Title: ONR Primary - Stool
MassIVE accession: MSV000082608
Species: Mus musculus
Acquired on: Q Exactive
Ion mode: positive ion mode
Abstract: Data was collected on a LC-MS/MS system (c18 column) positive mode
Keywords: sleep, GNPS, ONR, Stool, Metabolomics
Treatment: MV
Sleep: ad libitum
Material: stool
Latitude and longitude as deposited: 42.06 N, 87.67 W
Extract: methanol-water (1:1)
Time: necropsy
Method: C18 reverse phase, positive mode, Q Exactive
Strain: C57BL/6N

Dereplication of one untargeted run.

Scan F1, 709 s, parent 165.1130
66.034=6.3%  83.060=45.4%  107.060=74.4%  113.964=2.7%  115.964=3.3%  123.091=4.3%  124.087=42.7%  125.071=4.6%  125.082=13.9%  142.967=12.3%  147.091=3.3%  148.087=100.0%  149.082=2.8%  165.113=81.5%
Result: Ion formula C8H13N4+; adduct and structure open.
Assigned peaks: 165.113 C8H13N4+ (precursor); 148.087 C8H10N3+ loss of NH3; 125.082 C5H9N4+ loss of C3H4; 124.087 C6H10N3+ loss of C2H3N; 123.091 C7H11N2+ loss of CH2N2; 107.060 C6H7N2+ loss of C2H6N2; 83.060 C4H7N2+ loss of C4H6N2; 66.034 C4H4N+ loss of C4H9N3

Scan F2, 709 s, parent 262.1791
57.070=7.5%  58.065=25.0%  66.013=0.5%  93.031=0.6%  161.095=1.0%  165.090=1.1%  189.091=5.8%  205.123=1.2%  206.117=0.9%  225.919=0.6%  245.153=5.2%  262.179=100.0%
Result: Ion formula C16H24NO2+; adduct and structure open.
Assigned peaks: 262.179 C16H24NO2+ (precursor); 245.153 C16H21O2+ loss of NH3; 205.123 C13H17O2+ loss of C3H7N; 189.091 C12H13O2+ loss of C4H11N; 165.090 C10H13O2+ loss of C6H11N; 161.095 C11H13O+; 58.065 C3H8N+; 57.070 C4H9+

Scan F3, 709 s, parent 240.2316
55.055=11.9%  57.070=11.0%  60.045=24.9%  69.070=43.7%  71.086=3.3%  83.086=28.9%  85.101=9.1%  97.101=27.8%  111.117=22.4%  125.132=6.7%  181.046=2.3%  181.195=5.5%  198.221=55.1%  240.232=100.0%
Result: Ion formula C15H30NO+; adduct and structure open.
Assigned peaks: 240.232 C15H30NO+ (precursor); 198.221 C13H28N+ loss of C2H2O; 181.195 C13H25+ loss of C2H5NO; 125.132 C9H17+; 111.117 C8H15+; 97.101 C7H13+; 85.101 C6H13+; 83.086 C6H11+; 71.086 C5H11+; 69.070 C5H9+; 60.045 C2H6NO+; 57.070 C4H9+; 55.055 C4H7+

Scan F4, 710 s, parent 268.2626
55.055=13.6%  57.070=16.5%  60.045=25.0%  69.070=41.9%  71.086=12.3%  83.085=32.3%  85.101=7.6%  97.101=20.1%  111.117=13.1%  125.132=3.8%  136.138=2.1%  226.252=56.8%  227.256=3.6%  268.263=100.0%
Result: Best ion formula, uncertain: C17H34NO+.
Assigned peaks: 268.263 C17H34NO+ (precursor); 226.252 C15H32N+ loss of C2H2O; 125.132 C9H17+; 111.117 C8H15+; 97.101 C7H13+; 85.101 C6H13+; 83.085 C6H11+; 71.086 C5H11+; 69.070 C5H9+; 60.045 C2H6NO+; 57.070 C4H9+; 55.055 C4H7+

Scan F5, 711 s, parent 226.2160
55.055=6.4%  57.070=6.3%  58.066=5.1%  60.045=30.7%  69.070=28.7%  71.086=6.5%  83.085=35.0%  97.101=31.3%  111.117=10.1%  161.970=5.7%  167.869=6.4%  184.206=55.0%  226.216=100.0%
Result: Ion formula C14H28NO+; adduct and structure open.
Assigned peaks: 226.216 C14H28NO+ (precursor); 184.206 C12H26N+ loss of C2H2O; 111.117 C8H15+; 97.101 C7H13+; 83.085 C6H11+; 71.086 C5H11+; 69.070 C5H9+; 60.045 C2H6NO+; 58.066 C3H8N+; 57.070 C4H9+; 55.055 C4H7+
